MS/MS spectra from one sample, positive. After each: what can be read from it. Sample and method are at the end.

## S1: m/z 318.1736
m/z:318.1733 h:1000 id:precursor,
m/z:254.1574 h:324 id:C14H24NOS+,
m/z:300.1628 h:312 id:C15H26NO3S+,
m/z:272.1680 h:263 id:C14H26NO2S+,
m/z:237.1308 h:199 id:C14H21OS+,
m/z:196.1697 h:182 id:C12H22NO+,
m/z:97.0107 h:92 id:C5H5S+,
m/z:137.0420 h:64 id:C8H9S+,
m/z:76.0216 h:62 id:C2H6NS+,
m/z:214.1802 h:60 id:C12H24NO2+,
m/z:87.0263 h:59 id:C4H7S+,
m/z:81.0699 h:58 id:C6H9+,
m/z:95.0856 h:54 id:C7H11+,
m/z:132.0115 h:37 id:C4H6NO2S+
What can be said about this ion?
C15H28NO4S+; most likely C15H27NO4S as [M+H]+. No structure assigned. Likely class: Carboxylic acids and derivatives. Confidence 0.94. Eluted at 4.4 min.
Ranked candidates for C15H27NO4S [M+H]+: O=C(O)CCCCCCCCCCC1NC(C(=O)O)CS1 (in silico) 0.15 | O=C(O)CCCCCCCCC=CCNC(CS)C(=O)O (in silico) 0.05 | other 0.80

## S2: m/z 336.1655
m/z:159.0652 h:1000 id:C7H11O4+,
m/z:259.1177 h:318 id:C12H19O6+,
m/z:143.0703 h:116 id:C7H11O3+,
m/z:125.0597 h:67 id:C7H9O2+,
m/z:160.0686 h:63,
m/z:199.0965 h:51 id:C10H15O4+,
m/z:117.0546 h:46 id:C5H9O3+,
m/z:57.0338 h:44 id:C3H5O+,
m/z:301.1281 h:43 id:C14H21O7+,
m/z:260.1210 h:38
Which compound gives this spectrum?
C14H26NO8+; most likely C14H22O8 as [M+NH4]+. No structure assigned. Confidence 1.00. Eluted at 4.5 min.
Ranked candidates for C14H22O8 [M+NH4]+: CC(=O)OCC(COC(C)=O)OC(=O)CCC(C)CC(=O)O 0.09 | CC(=O)OCC(COC(C)=O)OC(=O)CCCCCC(=O)O (in silico) 0.08 | CC(=O)OCC(COC(=O)CCCCCC(=O)O)OC(C)=O (in silico) 0.05 | other 0.78

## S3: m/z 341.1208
m/z:341.1206 h:1000 id:precursor,
m/z:183.0629 h:323 id:C7H12NaO4+,
m/z:281.0996 h:249 id:C12H18NaO6+,
m/z:159.0652 h:37 id:C7H11O4+,
m/z:282.1035 h:32,
m/z:259.1180 h:27 id:C12H19O6+,
m/z:181.0473 h:26 id:C7H10NaO4+,
m/z:143.0704 h:24 id:C7H11O3+,
m/z:199.0968 h:20 id:C10H15O4+,
m/z:184.0666 h:19,
m/z:125.0599 h:13
Identity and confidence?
C14H22NaO8+; most likely C14H22O8 as [M+Na]+. No structure assigned. Confidence 0.99. Eluted at 4.5 min.
Ranked candidates for C14H22O8 [M+Na]+: CC(=O)OCC(COC(=O)CCCCCC(=O)O)OC(C)=O (in silico) 0.10 | CC(=O)OCC(COC(C)=O)OC(=O)CCC(C)CC(=O)O 0.07 | CC(=O)OCC(COC(C)=O)OC(=O)CCCCCC(=O)O (in silico) 0.05 | other 0.78

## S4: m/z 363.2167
m/z:363.2166 h:1000 id:precursor,
m/z:121.0648 h:549 id:C8H9O+,
m/z:327.1954 h:234 id:C21H27O3+,
m/z:309.1849 h:187 id:C21H25O2+,
m/z:267.1744 h:161 id:C19H23O+,
m/z:97.0648 h:142 id:C6H9O+,
m/z:269.1898 h:100 id:C19H25O+,
m/z:345.2060 h:98 id:C21H29O4+,
m/z:297.1850 h:93 id:C20H25O2+,
m/z:123.0805 h:87 id:C8H11O+,
m/z:109.0648 h:77 id:C7H9O+,
m/z:187.1119 h:74 id:C13H15O+,
m/z:241.1588 h:70 id:C17H21O+,
m/z:145.1012 h:69 id:C11H13+
What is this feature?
Level 2: Hydrocortisone | C21H30O5 | [M+H]+ | CC12CCC(=O)C=C1CCC1C2C(O)CC2(C)C1CCC2(O)C(=O)CO. Belongs to Lipids and lipid-like molecules > Steroids and steroid derivatives. Eluted at 4.5 min.

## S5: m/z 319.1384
m/z:159.0652 h:1000 id:C7H11O4+,
m/z:259.1177 h:249 id:C12H19O6+,
m/z:143.0704 h:230 id:C7H11O3+,
m/z:300.1615 h:172,
m/z:254.1572 h:150,
m/z:95.0854 h:137 id:C7H11+,
m/z:57.0337 h:131 id:C3H5O+,
m/z:161.1322 h:118 id:C12H17+,
m/z:272.1678 h:117,
m/z:69.0701 h:116 id:C5H9+,
m/z:81.0700 h:105 id:C6H9+,
m/z:179.1431 h:104 id:C12H19O+,
m/z:196.1704 h:100,
m/z:97.0648 h:96 id:C6H9O+
Best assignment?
C14H23O8+; most likely C14H22O8 as [M+H]+. No structure assigned. Confidence 0.95. Eluted at 4.5 min.
Ranked candidates for C14H22O8 [M+H]+: CC(=O)OCC(COC(C)=O)OC(=O)CCCCCC(=O)O (in silico) 0.08 | CC(=O)OCC(COC(=O)CCCCCC(=O)O)OC(C)=O (in silico) 0.06 | other 0.86

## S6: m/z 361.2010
m/z:361.2009 h:1000 id:precursor,
m/z:163.1118 h:405 id:C11H15O+,
m/z:121.0648 h:83 id:C8H9O+,
m/z:343.1903 h:66 id:C21H27O4+,
m/z:301.1799 h:47 id:C19H25O3+ (piece *C1(O)CCC2C3CCC4=CC(=O)CCC4(C)C3C(=O)CC21C),
m/z:164.1152 h:40,
m/z:283.1697 h:36 id:C19H23O2+,
m/z:135.0806 h:35 id:C9H11O+,
m/z:145.1012 h:34 id:C11H13+,
m/z:299.1646 h:34 id:C19H23O3+,
m/z:325.1794 h:32 id:C21H25O3+,
m/z:105.0700 h:32 id:C8H9+,
m/z:267.1743 h:30 id:C19H23O+,
m/z:265.1590 h:29 id:C19H21O+
What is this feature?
[M+H]+, C21H28O5, CC12CCC(=O)C=C1CCC1C2C(=O)CC2(C)C1CCC2(O)C(=O)CO, Cortisone [level 2]. Eluted at 4.5 min.

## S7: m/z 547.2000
m/z:547.2001 h:1000 id:precursor,
m/z:487.1786 h:403 id:C20H32NaO12+,
m/z:197.0809 h:106 id:C10H13O4+,
m/z:488.1823 h:74,
m/z:117.0546 h:73 id:C5H9O3+,
m/z:427.1574 h:52 id:C18H28NaO10+,
m/z:57.0338 h:29 id:C3H5O+,
m/z:198.0842 h:13
Which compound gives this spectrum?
C22H36NaO14+; most likely C22H36O14 as [M+Na]+. No structure assigned. Likely class: Glycerolipids. Confidence 0.97. Eluted at 4.5 min.

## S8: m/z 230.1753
m/z:212.1646 h:1000 id:C12H22NO2+,
m/z:166.1591 h:154 id:C11H20N+,
m/z:149.1326 h:137 id:C11H17+,
m/z:213.1678 h:134,
m/z:167.1436 h:62 id:C11H19O+,
m/z:184.1698 h:60 id:C11H22NO+,
m/z:83.0855 h:50 id:C6H11+,
m/z:109.1012 h:37,
m/z:81.0699 h:35,
m/z:194.1540 h:35,
m/z:93.0699 h:32,
m/z:67.0544 h:31
What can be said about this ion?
C12H24NO3+; most likely C12H23NO3 as [M+H]+. No structure assigned. Likely class: Fatty Acyls. Confidence 0.97. Eluted at 4.5 min.
Ranked candidates for C12H23NO3 [M+H]+: 12-amino-12-oxododecanoic acid, NC(=O)CCCCCCCCCCC(=O)O (in silico) 0.21 | other 0.79

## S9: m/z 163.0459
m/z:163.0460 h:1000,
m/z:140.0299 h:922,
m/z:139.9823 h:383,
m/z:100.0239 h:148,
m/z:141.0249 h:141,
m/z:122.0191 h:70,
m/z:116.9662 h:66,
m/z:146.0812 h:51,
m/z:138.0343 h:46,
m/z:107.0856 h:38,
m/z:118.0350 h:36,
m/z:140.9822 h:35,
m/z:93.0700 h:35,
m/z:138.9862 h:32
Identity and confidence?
No confident match or formula. Eluted at 4.6 min.

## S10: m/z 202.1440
m/z:76.0394 h:1000 id:C2H6NO2+,
m/z:57.0702 h:705 id:C4H9+,
m/z:127.1118 h:442 id:C8H15O+,
m/z:109.1012 h:111 id:C8H13+,
m/z:173.0234 h:81,
m/z:81.0700 h:71 id:C6H9+,
m/z:128.9509 h:56,
m/z:150.0074 h:50,
m/z:67.0544 h:46 id:C5H7+,
m/z:146.9614 h:45,
m/z:137.0960 h:44 id:C9H13O+,
m/z:95.0855 h:42 id:C7H11+,
m/z:56.9651 h:36,
m/z:128.1151 h:36
Annotation?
C10H20NO3+; most likely C10H19NO3 as [M+H]+. No structure assigned. Confidence 0.96. Eluted at 4.6 min.
Ranked candidates for C10H19NO3 [M+H]+: Capryloylglycine, CCCCCCCC(=O)NCC(=O)O 0.48 | other 0.52

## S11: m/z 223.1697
m/z:163.1481 h:1000 id:C12H19+,
m/z:93.0699 h:752 id:C7H9+,
m/z:107.0856 h:599 id:C8H11+,
m/z:159.9692 h:561,
m/z:223.1691 h:480 id:precursor,
m/z:205.1588 h:476 id:C14H21O+,
m/z:141.9586 h:459,
m/z:135.0805 h:431 id:C9H11O+,
m/z:113.9637 h:429,
m/z:199.9967 h:425,
m/z:121.1012 h:388 id:C9H13+,
m/z:149.0961 h:362 id:C10H13O+,
m/z:95.0856 h:359 id:C7H11+,
m/z:200.9723 h:323
Which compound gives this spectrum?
The ion is C14H23O2+. Confidence 0.97. Eluted at 4.6 min.

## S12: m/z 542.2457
m/z:159.0652 h:1000 id:C7H11O4+,
m/z:117.0547 h:517 id:C5H9O3+,
m/z:275.1128 h:293 id:C12H19O7+,
m/z:233.1020 h:210 id:C10H17O6+,
m/z:57.0338 h:167 id:C3H5O+,
m/z:173.0810 h:84 id:C8H13O4+,
m/z:113.0597 h:76 id:C6H9O2+,
m/z:391.1604 h:70 id:C17H27O10+,
m/z:349.1494 h:58 id:C15H25O9+,
m/z:160.0686 h:50,
m/z:507.2065 h:45 id:C22H35O13+,
m/z:465.1973 h:43 id:C20H33O12+,
m/z:289.1284 h:35,
m/z:191.0919 h:31
Identity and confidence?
C22H40NO14+; most likely C22H36O14 as [M+NH4]+. No structure assigned. Likely class: Glycerolipids. Confidence 0.97. Eluted at 4.6 min.

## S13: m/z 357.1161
m/z:357.1156 h:1000 id:precursor,
m/z:297.0945 h:926 id:C12H18NaO7+,
m/z:159.0653 h:251 id:C7H11O4+,
m/z:298.0981 h:114,
m/z:237.0733 h:77 id:C10H14NaO5+,
m/z:275.1133 h:47 id:C12H19O7+,
m/z:117.0546 h:30,
m/z:57.0338 h:30
What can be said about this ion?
C14H22NaO9+; most likely C14H22O9 as [M+Na]+. No structure assigned. Confidence 0.99. Eluted at 4.6 min.
Ranked candidates for C14H22O9 [M+Na]+: [2-acetyloxy-3-(2,3-diacetyloxypropoxy)propyl] acetate, CC(=O)OCC(COCC(COC(C)=O)OC(C)=O)OC(C)=O 0.43 | CC(=O)OCC(COC(C)=O)OCC(COC(C)=O)OC(C)=O 0.13 | CC(=O)OCC(COC(C)=O)OC(COC(C)=O)COC(C)=O 0.09 | other 0.35

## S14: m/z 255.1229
m/z:195.1018 h:1000 id:C11H15O3+,
m/z:213.1462 h:291,
m/z:95.0856 h:166 id:C7H11+,
m/z:135.0807 h:139 id:C9H11O+,
m/z:237.1123 h:135 id:C13H17O4+,
m/z:81.0700 h:131 id:C6H9+,
m/z:196.1054 h:125,
m/z:83.0855 h:106 id:C6H11+,
m/z:57.0702 h:102 id:C4H9+,
m/z:69.0700 h:100 id:C5H9+,
m/z:97.1013 h:91 id:C7H13+,
m/z:109.1013 h:87 id:C8H13+,
m/z:71.0857 h:87 id:C5H11+,
m/z:121.1014 h:77 id:C9H13+
Annotation?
C13H19O5+; most likely C13H18O5 as [M+H]+. No structure assigned. Confidence 0.82. Eluted at 4.7 min.
Ranked candidates for C13H18O5 [M+H]+: 3,4-dimethyl-5-carboxyethyl-2-furanbutanoic acid, Cc1c(CCCC(=O)O)oc(CCC(=O)O)c1C 0.08 | 4-methyl-5-carboxyethyl-2-furanpentanoic acid, Cc1cc(CCCCC(=O)O)oc1CCC(=O)O 0.04 | other 0.88

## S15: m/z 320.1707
m/z:159.0653 h:1000 id:C7H11O4+,
m/z:243.1228 h:685 id:C12H19O5+,
m/z:81.0699 h:287 id:C6H9+,
m/z:127.0754 h:116 id:C7H11O2+,
m/z:120.9662 h:92,
m/z:244.1262 h:81,
m/z:145.0861 h:65 id:C7H13O3+,
m/z:160.0687 h:64,
m/z:57.0338 h:54 id:C3H5O+,
m/z:99.0806 h:32,
m/z:117.0546 h:31
Identity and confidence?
C14H26NO7+; most likely C14H22O7 as [M+NH4]+. No structure assigned. Likely class: Glycerolipids. Confidence 0.99. Eluted at 4.8 min.

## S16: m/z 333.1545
m/z:159.0652 h:1000 id:C7H11O4+,
m/z:273.1334 h:368 id:C13H21O6+,
m/z:175.0966 h:280 id:C8H15O4+,
m/z:315.1439 h:210 id:C15H23O7+,
m/z:83.0855 h:201 id:C6H11+,
m/z:157.0860 h:179 id:C8H13O3+,
m/z:111.0805 h:140 id:C7H11O+,
m/z:213.1122 h:118 id:C11H17O4+,
m/z:57.0338 h:94 id:C3H5O+,
m/z:160.0685 h:73,
m/z:117.0546 h:56 id:C5H9O3+,
m/z:274.1370 h:53,
m/z:139.0755 h:51 id:C8H11O2+,
m/z:316.1470 h:37
Annotation?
The ion is C15H25O8+. Likely class: Carboxylic acids and derivatives. Confidence 1.00. Eluted at 4.8 min.

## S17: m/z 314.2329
m/z:85.0284 h:1000 id:C4H5O2+,
m/z:314.2327 h:620 id:precursor,
m/z:175.0966 h:314 id:C8H15O4+,
m/z:157.0860 h:282 id:C8H13O3+,
m/z:83.0855 h:199 id:C6H11+,
m/z:255.0842 h:130,
m/z:111.0805 h:129 id:C7H11O+,
m/z:60.0811 h:122 id:C3H10N+,
m/z:255.1594 h:99 id:C14H23O4+,
m/z:139.0754 h:97 id:C8H11O2+,
m/z:95.0856 h:85 id:C7H11+,
m/z:93.0700 h:63 id:C7H9+,
m/z:273.1328 h:59,
m/z:121.0649 h:57 id:C8H9O+
What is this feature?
Fragments are those of a acylcarnitine. Mass fits CAR 10:1, C17H31NO4, as [M+H]+. The chain is known only by its carbons and double bonds. Eluted at 4.8 min.

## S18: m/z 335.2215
m/z:335.2208 h:1000 id:precursor,
m/z:71.0856 h:603 id:C5H11+,
m/z:99.0805 h:493 id:C6H11O+,
m/z:139.1118 h:428 id:C9H15O+,
m/z:117.0699 h:347 id:C9H9+,
m/z:91.0542 h:262 id:C7H7+,
m/z:69.0700 h:260 id:C5H9+,
m/z:161.0961 h:254 id:C11H13O+,
m/z:317.2112 h:254 id:C20H29O3+,
m/z:157.1012 h:229 id:C12H13+,
m/z:299.2000 h:225 id:C20H27O2+,
m/z:201.1273 h:217 id:C14H17O+,
m/z:159.0652 h:211 id:C7H11O4+,
m/z:183.1168 h:198 id:C14H15+
Best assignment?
The ion is C20H31O4+. Confidence 1.00. Eluted at 4.9 min.

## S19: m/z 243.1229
m/z:81.0699 h:1000 id:C6H9+,
m/z:226.1802 h:513,
m/z:243.1226 h:327 id:precursor,
m/z:127.0754 h:193 id:C7H11O2+,
m/z:145.0860 h:165 id:C7H13O3+,
m/z:180.1747 h:94,
m/z:99.0805 h:91 id:C6H11O+,
m/z:163.1481 h:55,
m/z:82.0732 h:54,
m/z:95.0855 h:43 id:C7H11+,
m/z:83.0855 h:40,
m/z:109.0648 h:30
Which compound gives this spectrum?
The ion is C12H19O5+. Confidence 0.97. Eluted at 4.9 min.

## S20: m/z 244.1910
m/z:226.1802 h:1000 id:C13H24NO2+,
m/z:180.1747 h:193 id:C12H22N+,
m/z:227.1836 h:130,
m/z:163.1481 h:113 id:C12H19+,
m/z:81.0699 h:90 id:C6H9+,
m/z:83.0855 h:55 id:C6H11+,
m/z:181.1588 h:55 id:C12H21O+,
m/z:95.0855 h:48 id:C7H11+,
m/z:198.1854 h:45 id:C12H24NO+,
m/z:208.1696 h:41 id:C13H22NO+,
m/z:107.0856 h:39,
m/z:97.1012 h:38,
m/z:173.1326 h:34,
m/z:121.1012 h:30
Which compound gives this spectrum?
C13H26NO3+; most likely C13H25NO3 as [M+H]+. No structure assigned. Likely class: Fatty Acyls. Confidence 0.98. Eluted at 4.9 min.
Ranked candidates for C13H25NO3 [M+H]+: 13-amino-13-oxotridecanoic acid, NC(=O)CCCCCCCCCCCC(=O)O (in silico) 0.21 | other 0.79

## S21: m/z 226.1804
m/z:226.1803 h:1000 id:precursor,
m/z:180.1748 h:481 id:C12H22N+,
m/z:163.1482 h:223 id:C12H19+,
m/z:81.0699 h:170 id:C6H9+,
m/z:83.0855 h:162 id:C6H11+,
m/z:95.0856 h:137 id:C7H11+,
m/z:107.0856 h:111 id:C8H11+,
m/z:97.1012 h:110 id:C7H13+,
m/z:121.1013 h:95 id:C9H13+,
m/z:198.1854 h:92 id:C12H24NO+,
m/z:181.1588 h:87 id:C12H21O+,
m/z:173.1326 h:63 id:C13H17+,
m/z:208.1695 h:62 id:C13H22NO+,
m/z:181.1779 h:61
Identity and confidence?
The ion is C13H24NO2+. Confidence 1.00. Eluted at 4.9 min.

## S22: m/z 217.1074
m/z:217.1069 h:1000 id:precursor,
m/z:155.0703 h:950 id:C8H11O3+,
m/z:173.0809 h:900 id:C8H13O4+,
m/z:111.0441 h:691 id:C6H7O2+,
m/z:129.0546 h:185 id:C6H9O3+,
m/z:89.0597 h:166 id:C4H9O2+,
m/z:101.0598 h:121 id:C5H9O2+,
m/z:199.0966 h:106 id:C10H15O4+,
m/z:83.0491 h:105 id:C5H7O+,
m/z:174.0843 h:79,
m/z:156.0736 h:76,
m/z:176.9720 h:57,
m/z:55.0545 h:47 id:C4H7+,
m/z:112.0474 h:44
Identity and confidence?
The ion is C10H17O5+. Confidence 0.99. Eluted at 4.9 min.

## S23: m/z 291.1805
m/z:173.0809 h:1000 id:C8H13O4+,
m/z:163.1329 h:431 id:C8H19O3+,
m/z:89.0597 h:424 id:C4H9O2+,
m/z:155.0703 h:292 id:C8H11O3+,
m/z:111.0441 h:254 id:C6H7O2+,
m/z:107.0703 h:191 id:C4H11O3+,
m/z:145.1223 h:169 id:C8H17O2+,
m/z:101.0598 h:131 id:C5H9O2+,
m/z:101.0962 h:117 id:C6H13O+,
m/z:57.0702 h:83 id:C4H9+,
m/z:174.0843 h:80,
m/z:129.0546 h:74 id:C6H9O3+,
m/z:55.0546 h:63 id:C4H7+,
m/z:217.1071 h:55 id:C10H17O5+
What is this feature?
C14H27O6+; most likely C14H26O6 as [M+H]+. No structure assigned. Confidence 0.99. Eluted at 4.9 min.
Ranked candidates for C14H26O6 [M+H]+: 6-[2-(2-butoxyethoxy)ethoxy]-6-oxohexanoic acid, CCCCOCCOCCOC(=O)CCCCC(=O)O 0.46 | other 0.54

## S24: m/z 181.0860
m/z:181.0859 h:1000 id:precursor,
m/z:163.0753 h:158 id:C10H11O2+,
m/z:139.0390 h:113 id:C7H7O3+,
m/z:153.0547 h:98 id:C8H9O3+,
m/z:71.0492 h:40 id:C4H7O+,
m/z:135.0804 h:27 id:C9H11O+,
m/z:56.9651 h:20,
m/z:95.0855 h:17 id:C7H11+,
m/z:164.0791 h:16,
m/z:121.0283 h:15 id:C7H5O2+,
m/z:135.0441 h:14 id:C8H7O2+,
m/z:93.0699 h:14 id:C7H9+,
m/z:79.0542 h:14 id:C6H7+,
m/z:97.9914 h:14
What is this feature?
The ion is C10H13O3+. Confidence 1.00. Eluted at 5.0 min.

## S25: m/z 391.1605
m/z:159.0653 h:1000 id:C7H11O4+,
m/z:149.0235 h:493 id:C8H5O3+,
m/z:57.0338 h:177 id:C3H5O+,
m/z:275.1128 h:139 id:C12H19O7+,
m/z:71.0856 h:83 id:C5H11+,
m/z:117.0547 h:80 id:C5H9O3+,
m/z:167.0340 h:70 id:C8H7O4+,
m/z:160.0687 h:68,
m/z:57.0702 h:59 id:C4H9+,
m/z:150.0268 h:37
What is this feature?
Formula C17H26O10 ([M+H]+), rings plus double bonds: 5. No structure assigned. Eluted at 5.0 min.

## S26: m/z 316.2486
m/z:85.0284 h:1000 id:C4H5O2+,
m/z:316.2483 h:671 id:precursor,
m/z:60.0811 h:125 id:C3H10N+,
m/z:257.1749 h:124 id:C14H25O4+,
m/z:155.1431 h:50 id:C10H19O+,
m/z:86.0317 h:38,
m/z:255.0842 h:35
Annotation?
[M+H]+ of CAR 10:0, C17H33NO4; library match, given at the level the spectrum supports. Class: acylcarnitine. Eluted at 5.0 min.

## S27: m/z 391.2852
m/z:355.2632 h:1000 id:C24H35O2+,
m/z:149.0234 h:997 id:C8H5O3+,
m/z:356.2666 h:264,
m/z:71.0856 h:174 id:C5H11+,
m/z:213.1639 h:151 id:C16H21+,
m/z:167.0340 h:148 id:C8H7O4+,
m/z:57.0702 h:119 id:C4H9+,
m/z:159.0653 h:107 id:C7H11O4+,
m/z:373.2737 h:103 id:C24H37O3+,
m/z:337.2528 h:95 id:C24H33O+,
m/z:150.0268 h:76,
m/z:159.1169 h:71 id:C12H15+,
m/z:161.1325 h:56 id:C12H17+,
m/z:107.0856 h:51 id:C8H11+
Identity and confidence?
The ion is C24H39O4+. Likely class: Steroids and steroid derivatives. Confidence 1.00. Eluted at 5.1 min.

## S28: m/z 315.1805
m/z:135.1168 h:1000 id:C10H15+,
m/z:315.1802 h:829 id:precursor,
m/z:217.1435 h:758 id:C11H21O4+,
m/z:153.1274 h:685 id:C10H17O+,
m/z:69.0700 h:326 id:C5H9+,
m/z:97.0648 h:250 id:C6H9O+,
m/z:255.1591 h:234 id:C14H23O4+,
m/z:107.0855 h:201 id:C8H11+,
m/z:93.0699 h:166 id:C7H9+,
m/z:95.0855 h:165 id:C7H11+,
m/z:81.0699 h:162 id:C6H9+,
m/z:163.1117 h:107 id:C11H15O+,
m/z:83.0855 h:106 id:C6H11+,
m/z:111.1168 h:101 id:C8H15+
What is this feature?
The ion is C16H27O6+. Confidence 0.97. Eluted at 5.1 min.

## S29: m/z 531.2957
m/z:355.2631 h:1000 id:C24H35O2+,
m/z:356.2665 h:206,
m/z:337.2526 h:134 id:C24H33O+,
m/z:213.1638 h:86 id:C16H21+,
m/z:531.2955 h:84 id:precursor,
m/z:319.2419 h:75 id:C24H31+,
m/z:245.1538 h:57 id:C16H21O2+,
m/z:159.1169 h:54 id:C12H15+,
m/z:513.2849 h:52 id:C30H41O7+,
m/z:145.1013 h:51 id:C11H13+,
m/z:199.1482 h:49 id:C15H19+,
m/z:107.0856 h:48 id:C8H11+,
m/z:227.1791 h:45 id:C17H23+,
m/z:247.1693 h:44 id:C16H23O2+
What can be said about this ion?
The ion is C30H43O8+. Likely class: Steroids and steroid derivatives. Confidence 0.99. Eluted at 5.1 min.

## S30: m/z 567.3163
m/z:355.2631 h:1000 id:C24H35O2+,
m/z:356.2664 h:213,
m/z:337.2525 h:119 id:C24H33O+,
m/z:531.2955 h:118 id:C30H43O8+,
m/z:373.2736 h:81 id:C24H37O3+,
m/z:213.1637 h:70 id:C16H21+,
m/z:319.2420 h:60,
m/z:513.2855 h:55 id:C30H41O7+,
m/z:245.1538 h:47 id:C16H21O2+,
m/z:241.1950 h:36 id:C18H25+,
m/z:159.1169 h:36 id:C12H15+,
m/z:199.1481 h:33 id:C15H19+,
m/z:145.1013 h:33 id:C11H13+,
m/z:532.2986 h:32
What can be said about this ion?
C30H48O11, seen as [M+H-H2O]+. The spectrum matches Cholic acid glucuronide, CC(CCC(=O)O)C1CCC2C3C(O)CC4CC(OC5OC(C(=O)O)C(O)C(O)C5O)CCC4(C)C3CC(O)C12C (MSI level 2). Regioisomers cannot be ruled out by MS2. Eluted at 5.1 min.

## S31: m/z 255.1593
m/z:255.1591 h:1000 id:precursor,
m/z:135.1169 h:351 id:C10H15+,
m/z:217.1436 h:239 id:C11H21O4+,
m/z:153.1274 h:232 id:C10H17O+,
m/z:69.0700 h:121 id:C5H9+,
m/z:97.0649 h:88 id:C6H9O+,
m/z:107.0856 h:78 id:C8H11+,
m/z:95.0856 h:71 id:C7H11+,
m/z:81.0699 h:70 id:C6H9+,
m/z:93.0699 h:70 id:C7H9+,
m/z:83.0855 h:49 id:C6H11+,
m/z:67.0544 h:45 id:C5H7+,
m/z:109.1012 h:43 id:C8H13+,
m/z:121.1012 h:41 id:C9H13+
What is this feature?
The ion is C14H23O4+. Confidence 0.93. Eluted at 5.1 min.

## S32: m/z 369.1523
m/z:369.1520 h:1000 id:precursor,
m/z:211.0942 h:237 id:C9H16NaO4+,
m/z:309.1310 h:177 id:C14H22NaO6+,
m/z:227.1279 h:42 id:C12H19O4+,
m/z:287.1490 h:34 id:C14H23O6+,
m/z:159.0652 h:27 id:C7H11O4+,
m/z:310.1346 h:25,
m/z:125.0961 h:22 id:C8H13O+,
m/z:189.1124 h:20 id:C9H17O4+,
m/z:212.0976 h:20,
m/z:249.1098 h:18 id:C12H18NaO4+,
m/z:181.0472 h:12 id:C7H10NaO4+,
m/z:97.1013 h:12 id:C7H13+,
m/z:171.1017 h:11 id:C9H15O3+
Which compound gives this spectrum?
C16H26NaO8+; most likely C16H26O8 as [M+Na]+. No structure assigned. Confidence 0.99. Eluted at 5.2 min.

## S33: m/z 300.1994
m/z:163.1482 h:1000 id:C12H19+,
m/z:283.1726 h:597 id:C16H27O2S+,
m/z:93.0700 h:406 id:C7H9+,
m/z:83.0856 h:400 id:C6H11+,
m/z:81.0700 h:388 id:C6H9+,
m/z:69.0700 h:363 id:C5H9+,
m/z:107.0856 h:332 id:C8H11+,
m/z:149.1326 h:329 id:C11H17+,
m/z:95.0856 h:280 id:C7H11+,
m/z:121.1013 h:272 id:C9H13+,
m/z:167.1431 h:184 id:C11H19O+,
m/z:79.0543 h:184 id:C6H7+,
m/z:109.1013 h:182 id:C8H13+,
m/z:67.0544 h:182 id:C5H7+
What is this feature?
The ion is C16H30NO2S+. Confidence 0.93. Eluted at 5.2 min.

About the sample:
Organism or sample type: Baboon
Mass spectrometer: Q Exactive
Study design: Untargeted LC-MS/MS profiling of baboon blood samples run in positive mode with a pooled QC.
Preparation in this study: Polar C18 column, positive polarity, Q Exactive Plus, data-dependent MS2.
Sample metadata: method: Polar C18, positive polarity, Q Exactive Plus, ddMS2; material: blood
Study: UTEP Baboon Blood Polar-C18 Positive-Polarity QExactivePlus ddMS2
